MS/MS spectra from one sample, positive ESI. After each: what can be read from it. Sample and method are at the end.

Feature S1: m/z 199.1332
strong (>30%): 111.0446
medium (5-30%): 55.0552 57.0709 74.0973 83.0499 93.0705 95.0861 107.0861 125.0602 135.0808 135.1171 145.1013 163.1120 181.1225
The ion is C11H19O3+. Estimated probability 1.00. Collision energy 27.5.
Peaks:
- 55.0552 C4H7+ (loss of C7H12O3)
- 57.0709 C4H9+ (loss of C7H10O3)
- 83.0499 C5H7O+ (loss of C6H12O2)
- 93.0705 C7H9+ (loss of C4H10O3)
- 95.0861 C7H11+ (loss of C4H8O3)
- 107.0861 C8H11+ (loss of C3H8O3)
- 111.0446 C6H7O2+ (loss of C5H12O)
- 125.0602 C7H9O2+ (loss of C4H10O)
- 135.0808 C9H11O+ (loss of C2H8O2)
- 135.1171 C10H15+ (loss of CH2O2 + H2O)
- 145.1013 C11H13+ (loss of 3 H2O)
- 163.1120 C11H15O+ (loss of 2 H2O)
- 181.1225 C11H17O2+ (loss of H2O)

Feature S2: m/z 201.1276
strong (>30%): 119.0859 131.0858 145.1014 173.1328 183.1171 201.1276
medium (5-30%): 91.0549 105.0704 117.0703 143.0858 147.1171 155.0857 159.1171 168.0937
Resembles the [M+H-H2O]+ spectrum of 8a-methyl-3,5-dimethylidene-dodecahydronaphtho[2,3-b]furan-2-one (C=C1C(=O)OC2CC3(C)CCCC(=C)C3CC12, m/z 215.1430); the precursor differs by -CH2. Ion formula C14H17O+. The formula is firmer than the structure. Collision energy 27.5.
Peaks:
- 91.0549 C7H7+ (loss of C7H10O)
- 105.0704 C8H9+ (loss of C6H8O)
- 117.0703 C9H9+ (loss of C5H8O)
- 119.0859 C9H11+ (loss of C5H6O)
- 131.0858 C10H11+ (loss of C4H6O)
- 143.0858 C11H11+ (loss of C3H6O)
- 145.1014 C11H13+ (loss of C3H4O)
- 147.1171 C11H15+ (loss of C3H2O)
- 155.0857 C12H11+ (loss of C2H6O)
- 159.1171 C12H15+ (loss of C2H2O)
- 168.0937 C13H12+•
- 173.1328 C13H17+ (loss of CO)
- 183.1171 C14H15+ (loss of H2O)
- 201.1276 C14H17O+ (precursor)

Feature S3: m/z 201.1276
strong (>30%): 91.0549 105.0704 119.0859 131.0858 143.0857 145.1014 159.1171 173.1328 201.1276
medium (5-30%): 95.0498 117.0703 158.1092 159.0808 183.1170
The ion is C14H17O+. Estimated probability 1.00. Collision energy 27.5.
Peaks:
- 91.0549 C7H7+ (loss of C7H10O)
- 95.0498 C6H7O+ (loss of C8H10)
- 105.0704 C8H9+ (loss of C6H8O)
- 117.0703 C9H9+ (loss of C5H8O)
- 119.0859 C9H11+ (loss of C5H6O)
- 131.0858 C10H11+ (loss of C4H6O)
- 143.0857 C11H11+ (loss of C3H6O)
- 145.1014 C11H13+ (loss of C3H4O)
- 158.1092 C12H14+•
- 159.0808 C11H11O+ (loss of C3H6)
- 159.1171 C12H15+ (loss of C2H2O)
- 173.1328 C13H17+ (loss of CO)
- 183.1170 C14H15+ (loss of H2O)
- 201.1276 C14H17O+ (precursor)

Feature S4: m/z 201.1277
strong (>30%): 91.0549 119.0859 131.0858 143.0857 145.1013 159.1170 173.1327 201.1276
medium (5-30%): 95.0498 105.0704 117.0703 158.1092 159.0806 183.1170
The ion is C14H17O+. Estimated probability 1.00. Collision energy 27.5.
Peaks:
- 91.0549 C7H7+ (loss of C7H10O)
- 95.0498 C6H7O+ (loss of C8H10)
- 105.0704 C8H9+ (loss of C6H8O)
- 117.0703 C9H9+ (loss of C5H8O)
- 119.0859 C9H11+ (loss of C5H6O)
- 131.0858 C10H11+ (loss of C4H6O)
- 143.0857 C11H11+ (loss of C3H6O)
- 145.1013 C11H13+ (loss of C3H4O)
- 158.1092 C12H14+•
- 159.0806 C11H11O+ (loss of C3H6)
- 159.1170 C12H15+ (loss of C2H2O)
- 173.1327 C13H17+ (loss of CO)
- 183.1170 C14H15+ (loss of H2O)
- 201.1276 C14H17O+ (precursor)

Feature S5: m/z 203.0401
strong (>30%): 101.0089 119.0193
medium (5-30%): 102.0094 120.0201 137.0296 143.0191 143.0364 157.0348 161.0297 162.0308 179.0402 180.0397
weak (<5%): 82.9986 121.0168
No confident match or formula. Collision energy 27.5.

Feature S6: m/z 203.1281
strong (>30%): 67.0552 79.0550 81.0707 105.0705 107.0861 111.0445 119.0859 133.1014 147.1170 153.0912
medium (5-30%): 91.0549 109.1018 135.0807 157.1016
C10H19O4+; most likely C10H18O4 as [M+H]+. No structure assigned. Estimated probability 0.90. Collision energy 27.5.
Peaks:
- 67.0552 C5H7+ (loss of C5H12O4)
- 79.0550 C6H7+ (loss of C4H12O4)
- 81.0707 C6H9+ (loss of C4H10O4)
- 91.0549 C7H7+ (loss of C3H12O4)
- 105.0705 C8H9+ (loss of C2H10O4)
- 107.0861 C8H11+ (loss of C2H8O4)
- 109.1018 C8H13+ (loss of C2H6O4)
- 111.0445 C6H7O2+ (loss of C4H12O2)
- 119.0859 C9H11+ (loss of CH8O4)
- 135.0807 C9H11O+ (loss of CH8O3)
- 153.0912 C9H13O2+ (loss of CH6O2)

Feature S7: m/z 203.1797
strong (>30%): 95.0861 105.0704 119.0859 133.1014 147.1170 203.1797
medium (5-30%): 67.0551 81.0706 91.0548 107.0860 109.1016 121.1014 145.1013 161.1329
The ion is C15H23+. Estimated probability 1.00. Collision energy 27.5.
Peaks:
- 67.0551 C5H7+ (loss of C10H16)
- 81.0706 C6H9+ (loss of C9H14)
- 91.0548 C7H7+ (loss of C8H16)
- 95.0861 C7H11+ (loss of C8H12)
- 105.0704 C8H9+ (loss of C7H14)
- 107.0860 C8H11+ (loss of C7H12)
- 109.1016 C8H13+ (loss of C7H10)
- 119.0859 C9H11+ (loss of C6H12)
- 121.1014 C9H13+ (loss of C6H10)
- 133.1014 C10H13+ (loss of C5H10)
- 145.1013 C11H13+ (loss of C4H10)
- 147.1170 C11H15+ (loss of C4H8)
- 161.1329 C12H17+ (loss of C3H6)
- 203.1797 C15H23+ (precursor)

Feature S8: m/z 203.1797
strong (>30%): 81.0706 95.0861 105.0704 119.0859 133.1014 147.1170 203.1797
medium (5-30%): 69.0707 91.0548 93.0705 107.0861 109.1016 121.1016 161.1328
The ion is C15H23+. Estimated probability 1.00. Collision energy 27.5.
Peaks:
- 69.0707 C5H9+ (loss of C10H14)
- 81.0706 C6H9+ (loss of C9H14)
- 91.0548 C7H7+ (loss of C8H16)
- 93.0705 C7H9+ (loss of C8H14)
- 95.0861 C7H11+ (loss of C8H12)
- 105.0704 C8H9+ (loss of C7H14)
- 107.0861 C8H11+ (loss of C7H12)
- 109.1016 C8H13+ (loss of C7H10)
- 119.0859 C9H11+ (loss of C6H12)
- 121.1016 C9H13+ (loss of C6H10)
- 133.1014 C10H13+ (loss of C5H10)
- 147.1170 C11H15+ (loss of C4H8)
- 161.1328 C12H17+ (loss of C3H6)
- 203.1797 C15H23+ (precursor)

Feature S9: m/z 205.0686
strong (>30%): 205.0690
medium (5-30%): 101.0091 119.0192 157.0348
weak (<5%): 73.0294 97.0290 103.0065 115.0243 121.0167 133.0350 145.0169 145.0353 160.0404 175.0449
Unknown. Collision energy 27.5.

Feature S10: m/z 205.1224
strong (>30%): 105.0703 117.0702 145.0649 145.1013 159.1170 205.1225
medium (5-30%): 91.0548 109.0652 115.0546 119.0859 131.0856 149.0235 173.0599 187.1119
The ion is C13H17O2+. Estimated probability 0.98. Collision energy 27.5.
Peaks:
- 91.0548 C7H7+ (loss of C6H10O2)
- 105.0703 C8H9+ (loss of C5H8O2)
- 109.0652 C7H9O+ (loss of C6H8O)
- 115.0546 C9H7+ (loss of C4H10O2)
- 117.0702 C9H9+ (loss of C4H8O2)
- 119.0859 C9H11+ (loss of C4H6O2)
- 131.0856 C10H11+ (loss of C3H6O2)
- 145.0649 C10H9O+ (loss of C3H8O)
- 145.1013 C11H13+ (loss of C2H4O2)
- 159.1170 C12H15+ (loss of CH2O2)
- 187.1119 C13H15O+ (loss of H2O)
- 205.1225 C13H17O2+ (precursor)

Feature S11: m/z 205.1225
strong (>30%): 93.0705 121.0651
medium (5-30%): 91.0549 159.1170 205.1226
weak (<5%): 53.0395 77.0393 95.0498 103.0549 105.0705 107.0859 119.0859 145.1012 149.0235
The ion is C13H17O2+. Estimated probability 1.00. Collision energy 27.5.
Peaks:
- 53.0395 C4H5+ (loss of C9H12O2)
- 91.0549 C7H7+ (loss of C6H10O2)
- 93.0705 C7H9+ (loss of C6H8O2)
- 95.0498 C6H7O+ (loss of C7H10O)
- 121.0651 C8H9O+ (loss of C5H8O)
- 159.1170 C12H15+ (loss of CH2O2)
- 205.1226 C13H17O2+ (precursor)

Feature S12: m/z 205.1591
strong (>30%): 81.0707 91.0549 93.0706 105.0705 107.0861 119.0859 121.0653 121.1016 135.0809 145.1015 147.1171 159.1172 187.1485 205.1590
The ion is C14H21O+. Estimated probability 1.00. Collision energy 27.5.
Peaks:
- 81.0707 C6H9+ (loss of C8H12O)
- 91.0549 C7H7+ (loss of C7H14O)
- 93.0706 C7H9+ (loss of C7H12O)
- 105.0705 C8H9+ (loss of C6H12O)
- 107.0861 C8H11+ (loss of C6H10O)
- 119.0859 C9H11+ (loss of C5H10O)
- 121.0653 C8H9O+ (loss of C6H12)
- 121.1016 C9H13+ (loss of C5H8O)
- 135.0809 C9H11O+ (loss of C5H10)
- 145.1015 C11H13+ (loss of C3H8O)
- 147.1171 C11H15+ (loss of C3H6O)
- 159.1172 C12H15+ (loss of C2H6O)
- 187.1485 C14H19+ (loss of H2O)
- 205.1590 C14H21O+ (precursor)
Chance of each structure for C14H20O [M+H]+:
- tetradeca-2,4,6,8-tetraenal, CCCCCC=CC=CC=CC=CC=O, p=8%
- other, p=92%

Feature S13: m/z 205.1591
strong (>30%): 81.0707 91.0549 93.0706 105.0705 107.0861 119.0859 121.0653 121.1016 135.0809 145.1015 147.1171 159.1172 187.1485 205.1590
The ion is C14H21O+. Estimated probability 1.00. Collision energy 27.5.
Peaks:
- 81.0707 C6H9+ (loss of C8H12O)
- 91.0549 C7H7+ (loss of C7H14O)
- 93.0706 C7H9+ (loss of C7H12O)
- 105.0705 C8H9+ (loss of C6H12O)
- 107.0861 C8H11+ (loss of C6H10O)
- 119.0859 C9H11+ (loss of C5H10O)
- 121.0653 C8H9O+ (loss of C6H12)
- 121.1016 C9H13+ (loss of C5H8O)
- 135.0809 C9H11O+ (loss of C5H10)
- 145.1015 C11H13+ (loss of C3H8O)
- 147.1171 C11H15+ (loss of C3H6O)
- 159.1172 C12H15+ (loss of C2H6O)
- 187.1485 C14H19+ (loss of H2O)
- 205.1590 C14H21O+ (precursor)
Chance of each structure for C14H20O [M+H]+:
- tetradeca-2,4,6,8-tetraenal, CCCCCC=CC=CC=CC=CC=O, p=8%
- other, p=92%

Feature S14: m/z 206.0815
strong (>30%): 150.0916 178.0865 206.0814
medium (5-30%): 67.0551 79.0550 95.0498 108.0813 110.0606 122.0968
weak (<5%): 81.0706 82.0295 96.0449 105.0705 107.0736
The ion is C11H12NO3+. Estimated probability 1.00. Collision energy 27.5.
Peaks:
- 67.0551 C5H7+ (loss of C6H5NO3)
- 79.0550 C6H7+ (loss of C5H5NO3)
- 95.0498 C6H7O+ (loss of C5H5NO2)
- 96.0449 C5H6NO+ (loss of C6H6O2)
- 105.0705 C8H9+ (loss of C3H3NO3)
- 108.0813 C7H10N+ (loss of C4H2O3)
- 110.0606 C6H8NO+ (loss of C5H4O2)
- 122.0968 C8H12N+ (loss of C3O3)
- 150.0916 C9H12NO+ (loss of C2O2)
- 178.0865 C10H12NO2+ (loss of CO)
- 206.0814 C11H12NO3+ (precursor)

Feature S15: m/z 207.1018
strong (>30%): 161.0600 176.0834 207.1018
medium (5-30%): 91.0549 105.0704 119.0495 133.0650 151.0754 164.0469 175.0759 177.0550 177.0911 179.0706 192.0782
The ion is C12H15O3+. Estimated probability 1.00. Collision energy 27.5.
Peaks:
- 91.0549 C7H7+ (loss of C5H8O3)
- 105.0704 C8H9+ (loss of C4H6O3)
- 119.0495 C8H7O+ (loss of C4H8O2)
- 133.0650 C9H9O+ (loss of C3H6O2)
- 151.0754 C9H11O2+ (loss of C3H4O)
- 161.0600 C10H9O2+ (loss of C2H6O)
- 175.0759 C11H11O2+ (loss of CH4O)
- 176.0834 C11H12O2+•
- 177.0550 C10H9O3+ (loss of C2H6)
- 177.0911 C11H13O2+ (loss of CH2O)
- 179.0706 C10H11O3+ (loss of C2H4)
- 207.1018 C12H15O3+ (precursor)

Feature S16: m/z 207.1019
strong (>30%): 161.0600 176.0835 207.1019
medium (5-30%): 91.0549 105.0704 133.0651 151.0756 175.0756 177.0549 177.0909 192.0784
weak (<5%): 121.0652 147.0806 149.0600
The ion is C12H15O3+. Estimated probability 1.00. Collision energy 27.5.
Peaks:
- 91.0549 C7H7+ (loss of C5H8O3)
- 105.0704 C8H9+ (loss of C4H6O3)
- 133.0651 C9H9O+ (loss of C3H6O2)
- 147.0806 C10H11O+ (loss of C2H4O2)
- 149.0600 C9H9O2+ (loss of C3H6O)
- 151.0756 C9H11O2+ (loss of C3H4O)
- 161.0600 C10H9O2+ (loss of C2H6O)
- 175.0756 C11H11O2+ (loss of CH4O)
- 176.0835 C11H12O2+•
- 177.0549 C10H9O3+ (loss of C2H6)
- 177.0909 C11H13O2+ (loss of CH2O)
- 207.1019 C12H15O3+ (precursor)

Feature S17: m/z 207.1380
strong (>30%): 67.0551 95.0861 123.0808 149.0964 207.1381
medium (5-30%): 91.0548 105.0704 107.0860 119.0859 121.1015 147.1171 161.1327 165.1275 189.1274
The ion is C13H19O2+. Estimated probability 1.00. Collision energy 27.5.
Peaks:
- 67.0551 C5H7+ (loss of C8H12O2)
- 91.0548 C7H7+ (loss of C6H12O2)
- 95.0861 C7H11+ (loss of C6H8O2)
- 105.0704 C8H9+ (loss of C5H10O2)
- 107.0860 C8H11+ (loss of C5H8O2)
- 119.0859 C9H11+ (loss of C4H8O2)
- 121.1015 C9H13+ (loss of C4H6O2)
- 123.0808 C8H11O+ (loss of C5H8O)
- 147.1171 C11H15+ (loss of C2H4O2)
- 149.0964 C10H13O+ (loss of C3H6O)
- 161.1327 C12H17+ (loss of CH2O2)
- 165.1275 C11H17O+ (loss of C2H2O)
- 189.1274 C13H17O+ (loss of H2O)
- 207.1381 C13H19O2+ (precursor)
Chance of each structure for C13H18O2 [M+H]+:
- 4-Oxo-b-ionone, CC(=O)C=CC1=C(C)C(=O)CCC1(C)C, p=8%
- 3,5,5-trimethyl-4-[(E)-3-oxobut-1-enyl]cyclohex-2-en-1-one, CC(=O)C=CC1C(C)=CC(=O)CC1(C)C, p=5%
- other, p=87%

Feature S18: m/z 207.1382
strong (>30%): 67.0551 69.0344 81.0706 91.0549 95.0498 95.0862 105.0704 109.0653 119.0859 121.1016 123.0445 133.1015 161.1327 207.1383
The ion is C13H19O2+. Estimated probability 1.00. Collision energy 27.5.
Peaks:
- 67.0551 C5H7+ (loss of C8H12O2)
- 69.0344 C4H5O+ (loss of C9H14O)
- 81.0706 C6H9+ (loss of C7H10O2)
- 91.0549 C7H7+ (loss of C6H12O2)
- 95.0498 C6H7O+ (loss of C7H12O)
- 95.0862 C7H11+ (loss of C6H8O2)
- 105.0704 C8H9+ (loss of C5H10O2)
- 109.0653 C7H9O+ (loss of C6H10O)
- 119.0859 C9H11+ (loss of C4H8O2)
- 121.1016 C9H13+ (loss of C4H6O2)
- 123.0445 C7H7O2+ (loss of C6H12)
- 133.1015 C10H13+ (loss of C3H6O2)
- 161.1327 C12H17+ (loss of CH2O2)
- 207.1383 C13H19O2+ (precursor)

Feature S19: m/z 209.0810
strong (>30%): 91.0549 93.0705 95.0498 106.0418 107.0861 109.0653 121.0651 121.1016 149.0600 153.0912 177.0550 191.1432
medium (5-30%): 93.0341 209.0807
The ion is C11H13O4+. Estimated probability 1.00. Collision energy 27.5.
Peaks:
- 91.0549 C7H7+ (loss of C4H6O4)
- 93.0341 C6H5O+ (loss of C5H8O3)
- 93.0705 C7H9+ (loss of C4H4O4)
- 95.0498 C6H7O+ (loss of C5H6O3)
- 106.0418 C7H6O+•
- 107.0861 C8H11+ (loss of C3H2O4)
- 109.0653 C7H9O+ (loss of C4H4O3)
- 121.0651 C8H9O+ (loss of C3H4O3)
- 121.1016 C9H13+ (loss of C2O4)
- 149.0600 C9H9O2+ (loss of C2H4O2)
- 153.0912 C9H13O2+ (loss of C2O2)
- 177.0550 C10H9O3+ (loss of CH4O)
- 209.0807 C11H13O4+ (precursor)

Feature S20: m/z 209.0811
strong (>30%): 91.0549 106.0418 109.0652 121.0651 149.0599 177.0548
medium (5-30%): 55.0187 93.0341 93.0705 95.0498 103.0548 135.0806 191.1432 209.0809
The ion is C11H13O4+. Estimated probability 1.00. Collision energy 27.5.
Peaks:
- 55.0187 C3H3O+ (loss of C8H10O3)
- 91.0549 C7H7+ (loss of C4H6O4)
- 93.0341 C6H5O+ (loss of C5H8O3)
- 93.0705 C7H9+ (loss of C4H4O4)
- 95.0498 C6H7O+ (loss of C5H6O3)
- 103.0548 C8H7+ (loss of C3H6O4)
- 106.0418 C7H6O+•
- 109.0652 C7H9O+ (loss of C4H4O3)
- 121.0651 C8H9O+ (loss of C3H4O3)
- 135.0806 C9H11O+ (loss of C2H2O3)
- 149.0599 C9H9O2+ (loss of C2H4O2)
- 177.0548 C10H9O3+ (loss of CH4O)
- 209.0809 C11H13O4+ (precursor)

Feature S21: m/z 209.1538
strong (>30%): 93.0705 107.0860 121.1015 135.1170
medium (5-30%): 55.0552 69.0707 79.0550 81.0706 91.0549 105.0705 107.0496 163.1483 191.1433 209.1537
Formula only (level 4): ion C13H21O2+; adduct uncertain. Collision energy 27.5.
Peaks:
- 55.0552 C4H7+ (loss of C9H14O2)
- 69.0707 C5H9+ (loss of C8H12O2)
- 79.0550 C6H7+ (loss of C7H14O2)
- 81.0706 C6H9+ (loss of C7H12O2)
- 91.0549 C7H7+ (loss of C6H14O2)
- 93.0705 C7H9+ (loss of C6H12O2)
- 105.0705 C8H9+ (loss of C5H12O2)
- 107.0496 C7H7O+ (loss of C6H14O)
- 107.0860 C8H11+ (loss of C5H10O2)
- 121.1015 C9H13+ (loss of C4H8O2)
- 135.1170 C10H15+ (loss of C3H6O2)
- 163.1483 C12H19+ (loss of CH2O2)
- 191.1433 C13H19O+ (loss of H2O)
- 209.1537 C13H21O2+ (precursor)

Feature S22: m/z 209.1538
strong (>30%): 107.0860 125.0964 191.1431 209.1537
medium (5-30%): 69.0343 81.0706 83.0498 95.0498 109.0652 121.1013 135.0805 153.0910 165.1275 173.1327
The ion is C13H21O2+. Estimated probability 1.00. Collision energy 27.5.
Peaks:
- 69.0343 C4H5O+ (loss of C9H16O)
- 81.0706 C6H9+ (loss of C7H12O2)
- 83.0498 C5H7O+ (loss of C8H14O)
- 95.0498 C6H7O+ (loss of C7H14O)
- 107.0860 C8H11+ (loss of C5H10O2)
- 109.0652 C7H9O+ (loss of C6H12O)
- 121.1013 C9H13+ (loss of C4H8O2)
- 125.0964 C8H13O+ (loss of C5H8O)
- 135.0805 C9H11O+ (loss of C4H10O)
- 153.0910 C9H13O2+ (loss of C4H8)
- 165.1275 C11H17O+ (loss of C2H4O)
- 173.1327 C13H17+ (loss of 2 H2O)
- 191.1431 C13H19O+ (loss of H2O)
- 209.1537 C13H21O2+ (precursor)

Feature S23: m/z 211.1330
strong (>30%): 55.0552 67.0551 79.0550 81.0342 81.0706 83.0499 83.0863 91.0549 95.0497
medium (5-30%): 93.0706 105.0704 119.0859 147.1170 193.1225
The ion is C12H19O3+. Estimated probability 1.00. Collision energy 27.5.
Peaks:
- 55.0552 C4H7+ (loss of C8H12O3)
- 67.0551 C5H7+ (loss of C7H12O3)
- 79.0550 C6H7+ (loss of C6H12O3)
- 81.0342 C5H5O+ (loss of C7H14O2)
- 81.0706 C6H9+ (loss of C6H10O3)
- 83.0499 C5H7O+ (loss of C7H12O2)
- 83.0863 C6H11+ (loss of C6H8O3)
- 91.0549 C7H7+ (loss of C5H12O3)
- 93.0706 C7H9+ (loss of C5H10O3)
- 95.0497 C6H7O+ (loss of C6H12O2)
- 105.0704 C8H9+ (loss of C4H10O3)
- 119.0859 C9H11+ (loss of C3H8O3)
- 147.1170 C11H15+ (loss of CH2O2 + H2O)
- 193.1225 C12H17O2+ (loss of H2O)
Chance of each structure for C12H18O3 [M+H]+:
- 2-furan-octanoic acid, O=C(O)CCCCCCCc1ccco1, p=47%
- other, p=53%

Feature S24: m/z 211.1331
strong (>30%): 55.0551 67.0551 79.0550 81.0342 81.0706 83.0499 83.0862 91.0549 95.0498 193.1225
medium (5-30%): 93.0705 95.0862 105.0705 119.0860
The ion is C12H19O3+. Estimated probability 1.00. Collision energy 27.5.
Peaks:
- 55.0551 C4H7+ (loss of C8H12O3)
- 67.0551 C5H7+ (loss of C7H12O3)
- 79.0550 C6H7+ (loss of C6H12O3)
- 81.0342 C5H5O+ (loss of C7H14O2)
- 81.0706 C6H9+ (loss of C6H10O3)
- 83.0499 C5H7O+ (loss of C7H12O2)
- 83.0862 C6H11+ (loss of C6H8O3)
- 91.0549 C7H7+ (loss of C5H12O3)
- 93.0705 C7H9+ (loss of C5H10O3)
- 95.0498 C6H7O+ (loss of C6H12O2)
- 95.0862 C7H11+ (loss of C5H8O3)
- 105.0705 C8H9+ (loss of C4H10O3)
- 119.0860 C9H11+ (loss of C3H8O3)
- 193.1225 C12H17O2+ (loss of H2O)
Chance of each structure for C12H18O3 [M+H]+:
- 2-furan-octanoic acid, O=C(O)CCCCCCCc1ccco1, p=47%
- other, p=53%

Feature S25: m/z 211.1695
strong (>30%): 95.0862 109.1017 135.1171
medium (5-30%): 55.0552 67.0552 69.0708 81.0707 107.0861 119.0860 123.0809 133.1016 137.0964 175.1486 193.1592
The ion is C13H23O2+. Estimated probability 1.00. Collision energy 27.5.
Peaks:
- 55.0552 C4H7+ (loss of C9H16O2)
- 67.0552 C5H7+ (loss of C8H16O2)
- 69.0708 C5H9+ (loss of C8H14O2)
- 81.0707 C6H9+ (loss of C7H14O2)
- 95.0862 C7H11+ (loss of C6H12O2)
- 107.0861 C8H11+ (loss of C5H12O2)
- 109.1017 C8H13+ (loss of C5H10O2)
- 123.0809 C8H11O+ (loss of C5H12O)
- 133.1016 C10H13+ (loss of C3H10O2)
- 135.1171 C10H15+ (loss of C3H8O2)
- 137.0964 C9H13O+ (loss of C4H10O)
- 175.1486 C13H19+ (loss of 2 H2O)
- 193.1592 C13H21O+ (loss of H2O)

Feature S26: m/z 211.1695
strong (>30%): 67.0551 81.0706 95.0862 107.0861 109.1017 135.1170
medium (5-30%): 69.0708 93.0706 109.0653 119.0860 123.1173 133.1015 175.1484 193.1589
The ion is C13H23O2+. Estimated probability 1.00. Collision energy 27.5.
Peaks:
- 67.0551 C5H7+ (loss of C8H16O2)
- 69.0708 C5H9+ (loss of C8H14O2)
- 81.0706 C6H9+ (loss of C7H14O2)
- 93.0706 C7H9+ (loss of C6H14O2)
- 95.0862 C7H11+ (loss of C6H12O2)
- 107.0861 C8H11+ (loss of C5H12O2)
- 109.0653 C7H9O+ (loss of C6H14O)
- 109.1017 C8H13+ (loss of C5H10O2)
- 123.1173 C9H15+ (loss of C4H8O2)
- 133.1015 C10H13+ (loss of C3H10O2)
- 135.1170 C10H15+ (loss of C3H8O2)
- 175.1484 C13H19+ (loss of 2 H2O)
- 193.1589 C13H21O+ (loss of H2O)

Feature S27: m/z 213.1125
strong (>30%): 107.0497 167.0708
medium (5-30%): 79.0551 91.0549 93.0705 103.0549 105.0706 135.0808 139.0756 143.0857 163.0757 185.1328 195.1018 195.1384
The ion is C11H17O4+. Estimated probability 1.00. Collision energy 27.5.
Peaks:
- 79.0551 C6H7+ (loss of C5H10O4)
- 91.0549 C7H7+ (loss of C4H10O4)
- 93.0705 C7H9+ (loss of C4H8O4)
- 103.0549 C8H7+ (loss of C3H10O4)
- 105.0706 C8H9+ (loss of C3H8O4)
- 107.0497 C7H7O+ (loss of C4H10O3)
- 135.0808 C9H11O+ (loss of C2H6O3)
- 139.0756 C8H11O2+ (loss of C3H6O2)
- 163.0757 C10H11O2+ (loss of CH6O2)
- 167.0708 C9H11O3+ (loss of C2H6O)
- 195.1018 C11H15O3+ (loss of H2O)

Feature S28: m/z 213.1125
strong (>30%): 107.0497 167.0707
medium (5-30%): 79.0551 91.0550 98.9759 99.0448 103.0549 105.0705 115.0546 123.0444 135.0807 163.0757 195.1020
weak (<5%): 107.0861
The ion is C11H17O4+. Estimated probability 1.00. Collision energy 27.5.
Peaks:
- 79.0551 C6H7+ (loss of C5H10O4)
- 91.0550 C7H7+ (loss of C4H10O4)
- 99.0448 C5H7O2+ (loss of C6H10O2)
- 103.0549 C8H7+ (loss of C3H10O4)
- 105.0705 C8H9+ (loss of C3H8O4)
- 107.0497 C7H7O+ (loss of C4H10O3)
- 107.0861 C8H11+ (loss of C3H6O4)
- 115.0546 C9H7+ (loss of C2H10O4)
- 123.0444 C7H7O2+ (loss of C4H10O2)
- 135.0807 C9H11O+ (loss of C2H6O3)
- 163.0757 C10H11O2+ (loss of CH6O2)
- 167.0707 C9H11O3+ (loss of C2H6O)
- 195.1020 C11H15O3+ (loss of H2O)

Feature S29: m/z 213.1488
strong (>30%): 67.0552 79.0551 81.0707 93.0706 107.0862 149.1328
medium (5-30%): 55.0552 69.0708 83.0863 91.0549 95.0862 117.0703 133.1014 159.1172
The ion is C12H21O3+. Estimated probability 1.00. Collision energy 27.5.
Peaks:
- 55.0552 C4H7+ (loss of C8H14O3)
- 67.0552 C5H7+ (loss of C7H14O3)
- 69.0708 C5H9+ (loss of C7H12O3)
- 79.0551 C6H7+ (loss of C6H14O3)
- 81.0707 C6H9+ (loss of C6H12O3)
- 83.0863 C6H11+ (loss of C6H10O3)
- 91.0549 C7H7+ (loss of C5H14O3)
- 93.0706 C7H9+ (loss of C5H12O3)
- 95.0862 C7H11+ (loss of C5H10O3)
- 107.0862 C8H11+ (loss of C4H10O3)
- 117.0703 C9H9+ (loss of C3H12O3)
- 133.1014 C10H13+ (loss of C2H8O3)
- 149.1328 C11H17+ (loss of CH2O2 + H2O)
- 159.1172 C12H15+ (loss of 3 H2O)
Chance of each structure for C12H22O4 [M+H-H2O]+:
- Dodecanedioic acid, O=C(O)CCCCCCCCCCC(=O)O, p=13%
- other, p=87%

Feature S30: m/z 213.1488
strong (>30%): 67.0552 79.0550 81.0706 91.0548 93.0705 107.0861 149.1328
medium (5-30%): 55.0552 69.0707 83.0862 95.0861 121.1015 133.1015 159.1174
The ion is C12H21O3+. Estimated probability 1.00. Collision energy 27.5.
Peaks:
- 55.0552 C4H7+ (loss of C8H14O3)
- 67.0552 C5H7+ (loss of C7H14O3)
- 69.0707 C5H9+ (loss of C7H12O3)
- 79.0550 C6H7+ (loss of C6H14O3)
- 81.0706 C6H9+ (loss of C6H12O3)
- 83.0862 C6H11+ (loss of C6H10O3)
- 91.0548 C7H7+ (loss of C5H14O3)
- 93.0705 C7H9+ (loss of C5H12O3)
- 95.0861 C7H11+ (loss of C5H10O3)
- 107.0861 C8H11+ (loss of C4H10O3)
- 121.1015 C9H13+ (loss of C3H8O3)
- 133.1015 C10H13+ (loss of C2H8O3)
- 149.1328 C11H17+ (loss of CH2O2 + H2O)
- 159.1174 C12H15+ (loss of 3 H2O)
Chance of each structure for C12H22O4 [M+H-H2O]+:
- Dodecanedioic acid, O=C(O)CCCCCCCCCCC(=O)O, p=13%
- other, p=87%

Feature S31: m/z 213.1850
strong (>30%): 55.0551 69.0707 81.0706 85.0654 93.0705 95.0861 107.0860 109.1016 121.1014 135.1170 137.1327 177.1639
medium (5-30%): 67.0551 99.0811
The ion is C13H25O2+. Estimated probability 1.00. Collision energy 27.5.
Peaks:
- 55.0551 C4H7+ (loss of C9H18O2)
- 67.0551 C5H7+ (loss of C8H18O2)
- 69.0707 C5H9+ (loss of C8H16O2)
- 81.0706 C6H9+ (loss of C7H16O2)
- 85.0654 C5H9O+ (loss of C8H16O)
- 93.0705 C7H9+ (loss of C6H16O2)
- 95.0861 C7H11+ (loss of C6H14O2)
- 99.0811 C6H11O+ (loss of C7H14O)
- 107.0860 C8H11+ (loss of C5H14O2)
- 109.1016 C8H13+ (loss of C5H12O2)
- 135.1170 C10H15+ (loss of C3H10O2)
- 137.1327 C10H17+ (loss of C3H8O2)
- 177.1639 C13H21+ (loss of 2 H2O)

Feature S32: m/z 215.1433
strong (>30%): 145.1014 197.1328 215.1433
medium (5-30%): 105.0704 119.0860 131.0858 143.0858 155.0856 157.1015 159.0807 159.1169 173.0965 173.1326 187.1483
C15H20O2, seen as [M+H-H2O]+. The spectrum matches 8a-methyl-3,5-dimethylidene-dodecahydronaphtho[2,3-b]furan-2-one, C=C1C(=O)OC2CC3(C)CCCC(=C)C3CC12 (MSI level 2). Collision energy 27.5.
Peaks:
- 105.0704 C8H9+ (loss of C7H10O)
- 119.0860 C9H11+ (loss of C6H8O)
- 131.0858 C10H11+ (loss of C5H8O)
- 143.0858 C11H11+ (loss of C4H8O)
- 145.1014 C11H13+ (loss of C4H6O)
- 155.0856 C12H11+ (loss of C3H8O)
- 157.1015 C12H13+ (loss of C3H6O)
- 159.0807 C11H11O+ (loss of C4H8)
- 159.1169 C12H15+ (loss of C3H4O)
- 173.0965 C12H13O+ (loss of C3H6)
- 173.1326 C13H17+ (loss of C2H2O)
- 187.1483 C14H19+ (loss of CO)
- 197.1328 C15H17+ (loss of H2O)
- 215.1433 C15H19O+ (precursor)

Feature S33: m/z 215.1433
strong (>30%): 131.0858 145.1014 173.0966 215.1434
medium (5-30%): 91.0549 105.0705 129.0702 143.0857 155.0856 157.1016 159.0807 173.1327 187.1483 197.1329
[M+H-H2O]+, C15H20O2, C=C1C(=O)OC2CC3(C)CCCC(=C)C3CC12, 8a-methyl-3,5-dimethylidene-dodecahydronaphtho[2,3-b]furan-2-one [level 2]. Collision energy 27.5.
Peaks:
- 91.0549 C7H7+ (loss of C8H12O)
- 105.0705 C8H9+ (loss of C7H10O)
- 129.0702 C10H9+ (loss of C5H10O)
- 131.0858 C10H11+ (loss of C5H8O)
- 143.0857 C11H11+ (loss of C4H8O)
- 145.1014 C11H13+ (loss of C4H6O)
- 155.0856 C12H11+ (loss of C3H8O)
- 157.1016 C12H13+ (loss of C3H6O)
- 159.0807 C11H11O+ (loss of C4H8)
- 173.0966 C12H13O+ (loss of C3H6)
- 173.1327 C13H17+ (loss of C2H2O)
- 187.1483 C14H19+ (loss of CO)
- 197.1329 C15H17+ (loss of H2O)
- 215.1434 C15H19O+ (precursor)

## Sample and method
Study organism: Euonymus alatus
Instrument: Q Exactive
Data set: Reference metabolome of Euonymus alatus, several tissues, redundant spectra removed
